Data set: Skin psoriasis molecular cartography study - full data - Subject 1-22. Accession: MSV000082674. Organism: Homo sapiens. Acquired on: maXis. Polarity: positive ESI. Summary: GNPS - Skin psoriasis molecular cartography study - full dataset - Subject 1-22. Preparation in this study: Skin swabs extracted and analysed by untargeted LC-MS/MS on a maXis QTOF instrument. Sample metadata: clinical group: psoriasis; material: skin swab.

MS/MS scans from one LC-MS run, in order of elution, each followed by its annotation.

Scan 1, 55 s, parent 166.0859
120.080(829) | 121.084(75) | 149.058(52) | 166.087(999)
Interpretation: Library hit: Phenylalanine; C9H11NO2; [M+H]+; O=C(O)C(N)Cc1ccccc1. Stereochemistry is not determined. Belongs to Organic acids and derivatives / Carboxylic acids and derivatives.
Peaks: 120.080: C8H10N+ (CH2O2 lost) | 166.087: C9H12NO2+ precursor

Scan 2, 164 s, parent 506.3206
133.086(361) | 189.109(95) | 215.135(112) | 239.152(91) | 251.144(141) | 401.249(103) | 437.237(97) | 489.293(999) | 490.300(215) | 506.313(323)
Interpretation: Ion C21H48NO12+, likely [M+NH4]+ of C21H44O12; structure open. Class: Glycerolipids. Estimated probability 0.92.
Possible structures for C21H44O12 [M+NH4]+ (probability): OCCOCCOCCOCCOCCOCC(O)COCCOCCOCCOCCO (in silico) 6% | OCCOCCOCCOCCOCCOCCOCC(O)COCCOCCOCCO (in silico) 5% | other 89%
Peaks: 133.086: C6H13O3+ | 251.144: C18H19O+ | 489.293: C21H45O12+ (NH3 lost) | 506.313: C21H48NO12+ precursor

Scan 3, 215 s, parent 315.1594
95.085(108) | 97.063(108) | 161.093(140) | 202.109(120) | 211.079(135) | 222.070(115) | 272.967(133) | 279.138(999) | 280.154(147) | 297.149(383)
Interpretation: The ion is C19H23O4+. Estimated probability 0.92.
Peaks: 95.085: C7H11+ | 279.138: C19H19O2+ (2 H2O lost) | 297.149: C19H21O3+ (H2O lost)

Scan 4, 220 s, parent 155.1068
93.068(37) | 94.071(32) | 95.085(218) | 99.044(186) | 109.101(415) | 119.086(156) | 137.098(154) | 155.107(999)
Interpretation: Ion C9H15O2+, likely [M+H]+ of C9H14O2; structure open. Class: Lactones. Estimated probability 0.96.
Possible structures for C9H14O2 [M+H]+ (probability): Octahydrocoumarin, trans-(-)-, O=C1CCC2CCCCC2O1 33% | 5-pent-1-enyloxolan-2-one, CCCC=CC1CCC(=O)O1 18% | 5-(3-methylbut-1-enyl)oxolan-2-one, CC(C)C=CC1CCC(=O)O1 5% | 5-(2,2-dimethylcyclopropyl)oxolan-2-one, CC1(C)CC1C1CCC(=O)O1 3% | other 41%
Peaks: 95.085: C7H11+ (C2H4O2 lost) | 99.044: C5H7O2+ (C4H8 lost) | 109.101: C8H13+ (CH2O2 lost) | 119.086: C9H11+ (2 H2O lost) | 155.107: C9H15O2+ precursor

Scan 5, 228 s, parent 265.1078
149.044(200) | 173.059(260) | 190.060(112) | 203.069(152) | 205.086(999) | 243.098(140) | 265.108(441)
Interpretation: The ion is C14H17O5+. Estimated probability 1.00.
Peaks: 149.044: C5H9O5+ | 173.059: C11H9O2+ (C3H8O3 lost) | 203.069: C12H11O3+ (C2H6O2 lost) | 205.086: C12H13O3+ (C2H4O2 lost) | 265.108: C14H17O5+ precursor

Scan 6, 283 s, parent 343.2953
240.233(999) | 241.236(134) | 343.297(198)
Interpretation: The ion is C19H39N2O3+. Class: Carboxylic acids and derivatives. Estimated probability 1.00.
Peaks: 240.233: C15H30NO+ | 343.297: C19H39N2O3+ precursor

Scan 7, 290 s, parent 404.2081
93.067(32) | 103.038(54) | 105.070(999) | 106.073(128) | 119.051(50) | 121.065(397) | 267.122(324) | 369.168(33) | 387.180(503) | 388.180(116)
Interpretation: Ion C22H30NO6+, likely [M+NH4]+ of C22H26O6; structure open. Estimated probability 0.96.
Possible structures for C22H26O6 [M+NH4]+ (probability): Cc1ccc(C2OC3COC(c4ccc(C)cc4)OC3C(C(O)CO)O2)cc1 47% | Cc1cccc(C2OC3COC(c4cccc(C)c4)OC3C(C(O)CO)O2)c1 6% | Cc1ccccc1C1OC2COC(c3ccccc3C)OC2C(C(O)CO)O1 5% | Cc1ccc(C2OCC(C3OC(c4ccc(C)cc4)OC3C(O)CO)O2)cc1 4% | other 38%
Peaks: 105.070: C8H9+ | 121.065: C8H9O+ | 267.122: C14H19O5+ | 387.180: C22H27O6+ (NH3 lost)

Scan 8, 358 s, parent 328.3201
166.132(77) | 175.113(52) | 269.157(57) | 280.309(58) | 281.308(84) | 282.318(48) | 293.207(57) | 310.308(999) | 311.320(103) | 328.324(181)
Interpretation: The ion is C20H42NO2+. Estimated probability 0.96.
Possible structures for C20H41NO2 [M+H]+ (probability): N,N-Dimethylsphingosine, CCCCCCCCCCCCCC=CC(O)C(CO)N(C)C 10% | 2-aminoicosanoic acid, CCCCCCCCCCCCCCCCCCC(N)C(=O)O 7% | 6-(tetradecylamino)hexanoic acid, CCCCCCCCCCCCCCNCCCCCC(=O)O 5% | other 78%
Peaks: 310.308: C20H40NO+ (H2O lost) | 328.324: C20H42NO2+ precursor

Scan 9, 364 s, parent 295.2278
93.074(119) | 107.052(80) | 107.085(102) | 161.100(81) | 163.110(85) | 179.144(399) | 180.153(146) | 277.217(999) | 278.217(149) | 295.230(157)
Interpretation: The ion is C18H31O3+. Estimated probability 0.99.
Peaks: 107.085: C8H11+ | 179.144: C12H19O+ | 277.217: C18H29O2+ (H2O lost)

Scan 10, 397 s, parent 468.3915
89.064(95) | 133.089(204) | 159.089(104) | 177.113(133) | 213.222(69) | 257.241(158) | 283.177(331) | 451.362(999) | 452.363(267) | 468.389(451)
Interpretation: The ion is C24H54NO7+. Class: Organooxygen compounds. Estimated probability 0.97.
Peaks: 213.222: C14H29O+ | 283.177: C12H27O7+ | 451.362: C24H51O7+ (NH3 lost) | 468.389: C24H54NO7+ precursor

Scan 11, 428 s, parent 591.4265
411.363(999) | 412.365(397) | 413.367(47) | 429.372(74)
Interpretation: Ion C35H59O7+, likely [M+H]+ of C35H58O7; structure open. Estimated probability 0.94.
Possible structures for C35H58O7 [M+H]+ (probability): CCC(CCC(C)C1CCC2C3C(=O)C=C4CC(OC5OC(CO)C(O)C(O)C5O)CCC4(C)C3CCC12C)C(C)C 47% | other 53%
Peaks: 411.363: C29H47O+ | 429.372: C29H49O2+

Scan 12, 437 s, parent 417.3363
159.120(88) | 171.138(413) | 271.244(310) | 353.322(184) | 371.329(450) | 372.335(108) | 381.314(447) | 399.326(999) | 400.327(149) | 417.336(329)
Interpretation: The ion is C27H45O3+. Estimated probability 0.99.
Possible structures for C27H44O3 [M+H]+ (probability): DHCEO, CC(C)CCCC(C)C1CCC2C3=CC(=O)C4(O)CC(O)CCC4(C)C3CCC21C 7% | CC(C)CCCC(C)C1CCC2C(CC(=O)O)C(C3(C)CCC=CC3=O)CCC12C 4% | CC(C)CCCC(C)C1CCC2C3=C(CCC21C)C1(C)CCC(O)CC1(C)C(=O)O3 4% | CC(C)CCCC(C)C1CCC2C3CC(=O)OC4CC(=O)CCC4(C)C3CCC12C 3% | other 82%
Peaks: 171.138: C10H19O2+ | 353.322: C26H41+ (CH2O2 + H2O lost) | 371.329: C26H43O+ (CH2O2 lost) | 381.314: C27H41O+ (2 H2O lost) | 399.326: C27H43O2+ (H2O lost) | 417.336: C27H45O3+ precursor

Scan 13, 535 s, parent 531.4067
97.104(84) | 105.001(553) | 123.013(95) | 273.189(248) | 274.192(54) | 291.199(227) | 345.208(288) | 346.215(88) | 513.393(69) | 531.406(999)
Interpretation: C30H58O5S, [M+H]+: CCCCCCCCCCCCOC(=O)CCSCCC(=O)OCCCCCCC(O)CCCCC or an isomer (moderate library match). The spectrum does not place double bonds or branches. (Carboxylic acids and derivatives).
Peaks: 105.001: C3H5O2S+ | 273.189: C15H29O2S+ | 291.199: C15H31O3S+ | 345.208: C18H33O4S+ | 513.393: C30H57O4S+ (H2O lost) | 531.406: C30H59O5S+ precursor

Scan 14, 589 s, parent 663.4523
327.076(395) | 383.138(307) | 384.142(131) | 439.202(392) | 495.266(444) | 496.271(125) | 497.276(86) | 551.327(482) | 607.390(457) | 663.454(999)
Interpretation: [M+H]+ of C42H63O4P. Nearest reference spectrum Tris(2,4-di-tert-butylphenyl)phosphate, CC(C)(C)c1ccc(OP(=O)(Oc2ccc(C(C)(C)C)cc2C(C)(C)C)Oc2ccc(C(C)(C)C)cc2C(C)(C)C)c(C(C)(C)C)c1; the fit is partial, so an isomer is as likely.
Peaks: 327.076: C18H16O4P+ | 383.138: C22H24O4P+ | 439.202: C26H32O4P+ | 495.266: C30H40O4P+ | 551.327: C34H48O4P+ | 607.390: C38H56O4P+ (C4H8 lost) | 663.454: C42H64O4P+ precursor
